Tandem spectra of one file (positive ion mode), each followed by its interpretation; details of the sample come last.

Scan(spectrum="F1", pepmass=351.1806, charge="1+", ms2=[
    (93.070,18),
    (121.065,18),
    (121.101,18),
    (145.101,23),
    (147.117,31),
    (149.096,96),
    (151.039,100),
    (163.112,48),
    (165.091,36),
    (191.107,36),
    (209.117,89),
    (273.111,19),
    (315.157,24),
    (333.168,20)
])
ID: Composition C19H27O6+; not identified further. (p = 1.00). tR 396 s.
Assigned peaks: 93.070 C7H9+; 121.065 C8H9O+; 121.101 C9H13+; 145.101 C11H13+; 147.117 C11H15+; 149.096 C10H13O+; 151.039 C8H7O3+; 163.112 C11H15O+ (loss of C8H12O5); 165.091 C10H13O2+ (loss of C9H14O4); 191.107 C12H15O2+ (loss of C7H12O4); 209.117 C12H17O3+ (loss of C7H10O3)

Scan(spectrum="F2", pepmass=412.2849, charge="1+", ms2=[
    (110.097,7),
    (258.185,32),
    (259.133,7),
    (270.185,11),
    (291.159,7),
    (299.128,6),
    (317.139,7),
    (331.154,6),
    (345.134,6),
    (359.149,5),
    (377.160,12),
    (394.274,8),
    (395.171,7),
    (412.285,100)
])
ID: Composition C26H38NO3+; not identified further. (p = 0.97). tR 396 s.
Assigned peaks: 110.097 C7H12N+; 258.185 C17H24NO+ (loss of C9H14O2); 259.133 C16H19O3+ (loss of C10H19N); 270.185 C18H24NO+ (loss of C8H14O2); 394.274 C26H36NO2+ (loss of H2O); 412.285 C26H38NO3+ (precursor)

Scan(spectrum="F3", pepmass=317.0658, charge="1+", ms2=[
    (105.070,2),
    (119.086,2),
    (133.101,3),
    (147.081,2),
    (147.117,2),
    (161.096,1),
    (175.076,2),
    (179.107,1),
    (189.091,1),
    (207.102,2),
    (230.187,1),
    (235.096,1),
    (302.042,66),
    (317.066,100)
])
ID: Composition C16H13O7+; not identified further. (p = 1.00). tR 399 s.
Assigned peaks: 302.042 C15H10O7+•; 317.066 C16H13O7+ (precursor)

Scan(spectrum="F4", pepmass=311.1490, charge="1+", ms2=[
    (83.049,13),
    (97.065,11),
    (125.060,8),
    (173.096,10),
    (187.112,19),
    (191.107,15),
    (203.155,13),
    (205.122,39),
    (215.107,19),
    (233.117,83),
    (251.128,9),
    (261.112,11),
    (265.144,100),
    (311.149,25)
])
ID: Likely formula C16H22O6 ([M+H]+, ion C16H23O6+). (p = 0.97). tR 399 s.
Assigned peaks: 83.049 C5H7O+; 97.065 C6H9O+; 125.060 C7H9O2+ (loss of C9H14O4); 173.096 C12H13O+ (loss of C4H10O5); 187.112 C13H15O+ (loss of C3H8O5); 191.107 C12H15O2+ (loss of C4H8O4); 205.122 C13H17O2+ (loss of C3H6O4); 215.107 C14H15O2+ (loss of C2H8O4); 233.117 C14H17O3+ (loss of C2H6O3); 251.128 C14H19O4+ (loss of C2H4O2); 261.112 C15H17O4+ (loss of CH6O2); 265.144 C15H21O4+ (loss of CH2O2); 311.149 C16H23O6+ (precursor)

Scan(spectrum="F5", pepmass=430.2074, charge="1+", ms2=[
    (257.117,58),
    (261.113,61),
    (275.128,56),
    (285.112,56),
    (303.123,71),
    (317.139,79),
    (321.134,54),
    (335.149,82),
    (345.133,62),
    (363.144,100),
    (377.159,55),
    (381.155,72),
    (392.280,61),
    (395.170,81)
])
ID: Composition C20H32NO9+; not identified further. (p = 1.00). tR 408 s.
Assigned peaks: 285.112 C17H17O4+ (loss of C3H15NO5); 303.123 C17H19O5+ (loss of C3H13NO4); 317.139 C18H21O5+ (loss of C2H11NO4); 321.134 C17H21O6+ (loss of C3H11NO3); 335.149 C18H23O6+ (loss of C2H9NO3); 345.133 C19H21O6+ (loss of CH11NO3); 363.144 C19H23O7+ (loss of CH9NO2); 377.159 C20H25O7+ (loss of 2 H2O + NH3); 381.155 C19H25O8+ (loss of CH7NO); 395.170 C20H27O8+ (loss of H2O + NH3)

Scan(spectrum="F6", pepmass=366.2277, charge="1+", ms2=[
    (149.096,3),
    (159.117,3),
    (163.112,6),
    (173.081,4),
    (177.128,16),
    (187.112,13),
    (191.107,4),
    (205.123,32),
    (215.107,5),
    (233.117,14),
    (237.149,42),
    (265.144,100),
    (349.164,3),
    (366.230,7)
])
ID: Likely formula C20H28O5 ([M+NH4]+, ion C20H32NO5+). (p = 0.87). tR 409 s.
Assigned peaks: 163.112 C11H15O+; 173.081 C8H13O4+ (loss of C12H19NO); 177.128 C12H17O+ (loss of C8H15NO4); 187.112 C13H15O+ (loss of C7H17NO4); 191.107 C12H15O2+ (loss of C8H17NO3); 205.123 C13H17O2+ (loss of C7H15NO3); 233.117 C14H17O3+ (loss of C6H15NO2); 237.149 C14H21O3+ (loss of C6H11NO2); 265.144 C15H21O4+ (loss of C5H11NO); 366.230 C20H32NO5+ (precursor)

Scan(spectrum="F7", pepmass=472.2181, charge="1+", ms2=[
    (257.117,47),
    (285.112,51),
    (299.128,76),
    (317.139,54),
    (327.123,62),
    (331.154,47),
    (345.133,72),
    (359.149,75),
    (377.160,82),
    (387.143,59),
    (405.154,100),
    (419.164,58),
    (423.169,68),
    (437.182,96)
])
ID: Likely formula C22H30O10 ([M+NH4]+, ion C22H34NO10+). (p = 0.92). tR 410 s.
Assigned peaks: 257.117 C16H17O3+; 327.123 C19H19O5+ (loss of C3H15NO5); 331.154 C19H23O5+ (loss of C3H11NO5); 345.133 C19H21O6+ (loss of C3H13NO4); 359.149 C20H23O6+ (loss of C2H11NO4); 377.160 C20H25O7+ (loss of C2H9NO3); 405.154 C21H25O8+ (loss of CH9NO2); 437.182 C22H29O9+ (loss of H2O + NH3)

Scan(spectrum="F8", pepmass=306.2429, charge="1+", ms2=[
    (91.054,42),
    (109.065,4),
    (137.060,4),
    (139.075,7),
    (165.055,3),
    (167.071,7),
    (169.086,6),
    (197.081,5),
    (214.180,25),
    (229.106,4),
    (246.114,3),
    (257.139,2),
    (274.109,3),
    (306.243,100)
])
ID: Composition C19H32NO2+; not identified further. (p = 0.95). tR 411 s.
Assigned peaks: 91.054 C7H7+; 109.065 C7H9O+ (loss of C12H23NO); 137.060 C8H9O2+ (loss of C11H23N); 139.075 C8H11O2+ (loss of C11H21N); 214.180 C12H24NO2+ (loss of C7H8); 306.243 C19H32NO2+ (precursor)

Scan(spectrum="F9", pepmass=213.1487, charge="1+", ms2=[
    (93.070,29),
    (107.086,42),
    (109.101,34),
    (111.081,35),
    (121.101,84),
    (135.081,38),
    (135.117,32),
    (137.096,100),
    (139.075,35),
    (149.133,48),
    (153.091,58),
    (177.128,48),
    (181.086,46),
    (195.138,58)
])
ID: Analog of 5-Dodecanolide (CCCCCCCC1CCCC(=O)O1); mass difference +13.9793, +O -H2. Formula C12H20O3, [M+H]+. The link is tentative. tR 414 s.
Assigned peaks: 93.070 C7H9+ (loss of C5H12O3); 107.086 C8H11+ (loss of C4H10O3); 109.101 C8H13+ (loss of C4H8O3); 111.081 C7H11O+ (loss of C5H10O2); 121.101 C9H13+ (loss of C3H8O3); 135.081 C9H11O+ (loss of C3H10O2); 135.117 C10H15+ (loss of C2H6O3); 137.096 C9H13O+ (loss of C3H8O2); 139.075 C8H11O2+ (loss of C4H10O); 153.091 C9H13O2+ (loss of C3H8O); 177.128 C12H17O+ (loss of 2 H2O); 195.138 C12H19O2+ (loss of H2O)

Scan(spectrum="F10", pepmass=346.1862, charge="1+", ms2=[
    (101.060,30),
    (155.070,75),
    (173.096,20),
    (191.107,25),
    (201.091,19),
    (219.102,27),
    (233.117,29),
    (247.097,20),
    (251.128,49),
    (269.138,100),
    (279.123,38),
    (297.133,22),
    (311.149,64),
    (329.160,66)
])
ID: Composition C16H28NO7+; not identified further. (p = 1.00). tR 415 s.
Assigned peaks: 101.060 C5H9O2+; 155.070 C8H11O3+ (loss of C8H17NO4); 173.096 C12H13O+ (loss of C4H15NO6); 201.091 C13H13O2+ (loss of C3H15NO5); 219.102 C13H15O3+ (loss of C3H13NO4); 233.117 C14H17O3+ (loss of C2H11NO4); 247.097 C14H15O4+ (loss of C2H13NO3); 251.128 C14H19O4+ (loss of C2H9NO3); 269.138 C14H21O5+ (loss of C2H7NO2); 279.123 C15H19O5+ (loss of CH9NO2); 297.133 C15H21O6+ (loss of CH7NO); 311.149 C16H23O6+ (loss of H2O + NH3); 329.160 C16H25O7+ (loss of NH3)

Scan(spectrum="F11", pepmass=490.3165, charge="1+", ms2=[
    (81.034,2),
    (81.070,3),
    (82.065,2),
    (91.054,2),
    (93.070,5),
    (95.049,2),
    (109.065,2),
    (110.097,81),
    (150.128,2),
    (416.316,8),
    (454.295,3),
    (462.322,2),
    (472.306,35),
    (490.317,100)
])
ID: Composition C28H44NO6+; not identified further. (p = 1.00). tR 416 s.
Assigned peaks: 93.070 C7H9+; 110.097 C7H12N+; 416.316 C26H42NO3+ (loss of C2H2O3); 472.306 C28H42NO5+ (loss of H2O); 490.317 C28H44NO6+ (precursor)

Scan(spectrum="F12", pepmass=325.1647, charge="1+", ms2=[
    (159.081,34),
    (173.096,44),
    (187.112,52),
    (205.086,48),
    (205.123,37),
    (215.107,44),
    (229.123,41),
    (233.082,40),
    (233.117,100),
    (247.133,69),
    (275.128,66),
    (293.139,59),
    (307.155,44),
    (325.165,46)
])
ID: Likely formula C17H24O6 ([M+H]+, ion C17H25O6+). (p = 0.76). tR 417 s.
Assigned peaks: 159.081 C11H11O+ (loss of C6H14O5); 173.096 C12H13O+ (loss of C5H12O5); 187.112 C13H15O+ (loss of C4H10O5); 205.086 C12H13O3+ (loss of C5H12O3); 205.123 C13H17O2+ (loss of C4H8O4); 215.107 C14H15O2+ (loss of C3H10O4); 229.123 C15H17O2+ (loss of C2H8O4); 233.117 C14H17O3+ (loss of C3H8O3); 247.133 C15H19O3+ (loss of C2H6O3); 275.128 C16H19O4+ (loss of CH6O2); 293.139 C16H21O5+ (loss of CH4O); 307.155 C17H23O5+ (loss of H2O); 325.165 C17H25O6+ (precursor)

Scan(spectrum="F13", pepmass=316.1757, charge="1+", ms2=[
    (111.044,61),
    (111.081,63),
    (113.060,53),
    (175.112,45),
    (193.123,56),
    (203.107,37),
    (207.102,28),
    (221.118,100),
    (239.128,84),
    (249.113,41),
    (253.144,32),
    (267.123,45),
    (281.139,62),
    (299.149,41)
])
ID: Likely formula C15H22O6 ([M+NH4]+, ion C15H26NO6+). (p = 0.98). tR 418 s.
Assigned peaks: 111.044 C6H7O2+; 111.081 C7H11O+; 113.060 C6H9O2+; 175.112 C12H15O+ (loss of C3H11NO5); 193.123 C12H17O2+ (loss of C3H9NO4); 203.107 C13H15O2+ (loss of C2H11NO4); 207.102 C12H15O3+ (loss of C3H11NO3); 221.118 C13H17O3+ (loss of C2H9NO3); 239.128 C13H19O4+ (loss of C2H7NO2); 249.113 C14H17O4+ (loss of CH9NO2); 253.144 C14H21O4+ (loss of CH5NO2); 267.123 C14H19O5+ (loss of CH7NO); 281.139 C15H21O5+ (loss of H2O + NH3); 299.149 C15H23O6+ (loss of NH3)

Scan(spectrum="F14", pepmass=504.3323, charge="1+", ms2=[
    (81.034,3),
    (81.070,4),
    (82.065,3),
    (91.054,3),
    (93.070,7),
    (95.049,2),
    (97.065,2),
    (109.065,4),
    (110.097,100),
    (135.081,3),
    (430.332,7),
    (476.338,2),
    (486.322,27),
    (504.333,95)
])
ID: Composition C29H46NO6+; not identified further. (p = 1.00). tR 423 s.
Assigned peaks: 93.070 C7H9+; 110.097 C7H12N+; 430.332 C27H44NO3+ (loss of C2H2O3); 486.322 C29H44NO5+ (loss of H2O); 504.333 C29H46NO6+ (precursor)

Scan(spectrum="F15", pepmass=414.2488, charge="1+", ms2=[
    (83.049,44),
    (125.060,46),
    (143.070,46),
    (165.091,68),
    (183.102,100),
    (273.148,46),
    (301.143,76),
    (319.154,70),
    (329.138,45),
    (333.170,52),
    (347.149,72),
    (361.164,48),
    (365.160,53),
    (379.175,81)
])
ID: Composition C21H36NO7+; not identified further. (p = 0.95). tR 423 s.
Assigned peaks: 83.049 C5H7O+; 125.060 C7H9O2+; 143.070 C7H11O3+; 165.091 C10H13O2+; 183.102 C10H15O3+; 301.143 C18H21O4+ (loss of C3H15NO3); 319.154 C18H23O5+ (loss of C3H13NO2); 333.170 C19H25O5+ (loss of C2H11NO2)

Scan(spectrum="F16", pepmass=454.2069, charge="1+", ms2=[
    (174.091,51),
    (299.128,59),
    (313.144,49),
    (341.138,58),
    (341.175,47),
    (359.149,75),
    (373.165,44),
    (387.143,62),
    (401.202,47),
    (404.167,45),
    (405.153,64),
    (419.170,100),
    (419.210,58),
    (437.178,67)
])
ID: Composition C22H32NO9+; not identified further. (p = 1.00). tR 424 s.
Assigned peaks: 174.091 C11H12NO+; 313.144 C19H21O4+ (loss of C3H11NO5); 341.138 C20H21O5+ (loss of C2H11NO4); 341.175 C21H25O4+ (loss of CH7NO5); 359.149 C20H23O6+ (loss of C2H9NO3); 373.165 C21H25O6+ (loss of CH7NO3); 419.170 C22H27O8+ (loss of H2O + NH3)

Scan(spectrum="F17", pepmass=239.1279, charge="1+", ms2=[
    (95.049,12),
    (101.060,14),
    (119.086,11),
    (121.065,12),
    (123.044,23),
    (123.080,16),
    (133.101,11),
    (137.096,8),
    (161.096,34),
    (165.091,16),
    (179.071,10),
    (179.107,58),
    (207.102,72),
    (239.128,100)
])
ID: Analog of Methyl jasmonate (CCC=CCC1C(=O)CCC1CC(=O)OC); mass difference +13.9793, +O -H2. Ion C13H19O4+, neutral C13H18O4. The scaffold is a hypothesis. tR 425 s.
Assigned peaks: 95.049 C6H7O+ (loss of C7H12O3); 119.086 C9H11+ (loss of C4H8O4); 121.065 C8H9O+ (loss of C5H10O3); 123.044 C7H7O2+ (loss of C6H12O2); 123.080 C8H11O+ (loss of C5H8O3); 133.101 C10H13+ (loss of C3H6O4); 137.096 C9H13O+ (loss of C4H6O3); 161.096 C11H13O+ (loss of C2H6O3); 165.091 C10H13O2+ (loss of C3H6O2); 179.071 C10H11O3+ (loss of C3H8O); 179.107 C11H15O2+ (loss of C2H4O2); 207.102 C12H15O3+ (loss of CH4O); 239.128 C13H19O4+ (precursor)

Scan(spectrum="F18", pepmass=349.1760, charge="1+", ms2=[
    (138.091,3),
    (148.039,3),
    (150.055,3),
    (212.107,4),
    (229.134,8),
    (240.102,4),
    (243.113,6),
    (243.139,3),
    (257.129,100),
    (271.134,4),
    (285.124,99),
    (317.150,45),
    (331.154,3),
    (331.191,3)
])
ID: Likely formula C18H24N2O5 ([M+H]+, ion C18H25N2O5+). (p = 0.90). tR 428 s.
Assigned peaks: 229.134 C14H17N2O+ (loss of C4H8O4); 243.113 C14H15N2O2+ (loss of C4H10O3); 257.129 C15H17N2O2+ (loss of C3H8O3); 285.124 C16H17N2O3+ (loss of C2H8O2); 317.150 C17H21N2O4+ (loss of CH4O)

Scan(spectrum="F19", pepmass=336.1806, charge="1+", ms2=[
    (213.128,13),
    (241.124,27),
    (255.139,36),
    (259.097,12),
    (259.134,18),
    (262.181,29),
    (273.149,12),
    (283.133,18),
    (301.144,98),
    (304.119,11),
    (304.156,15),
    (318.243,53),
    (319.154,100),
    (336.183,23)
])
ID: Composition C18H26NO5+; not identified further. (p = 1.00). tR 428 s.
Assigned peaks: 213.128 C15H17O+ (loss of C3H9NO4); 241.124 C16H17O2+ (loss of C2H9NO3); 259.097 C15H15O4+ (loss of C3H11NO); 259.134 C16H19O3+ (loss of C2H7NO2); 262.181 C16H24NO2+ (loss of C2H2O3); 273.149 C17H21O3+ (loss of CH5NO2); 283.133 C18H19O3+ (loss of 2 H2O + NH3); 301.144 C18H21O4+ (loss of H2O + NH3); 304.156 C17H22NO4+ (loss of CH4O); 319.154 C18H23O5+ (loss of NH3); 336.183 C18H26NO5+ (precursor)

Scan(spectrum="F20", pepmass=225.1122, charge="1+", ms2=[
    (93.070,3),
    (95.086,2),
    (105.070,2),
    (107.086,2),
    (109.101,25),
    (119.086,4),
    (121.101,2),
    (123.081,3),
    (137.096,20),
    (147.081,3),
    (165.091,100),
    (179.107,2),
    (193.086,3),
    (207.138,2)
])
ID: Composition C12H17O4+; not identified further. (p = 1.00). tR 431 s.
Assigned peaks: 109.101 C8H13+ (loss of C4H4O4); 137.096 C9H13O+ (loss of C3H4O3); 165.091 C10H13O2+ (loss of C2H4O2)

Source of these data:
Mass spectrometer: Q Exactive
Run type: standard
Material: DOM standard
Study: Moorea2021 Diel PearlJam Recharge
Tags: Coral reefs, DOM
MassIVE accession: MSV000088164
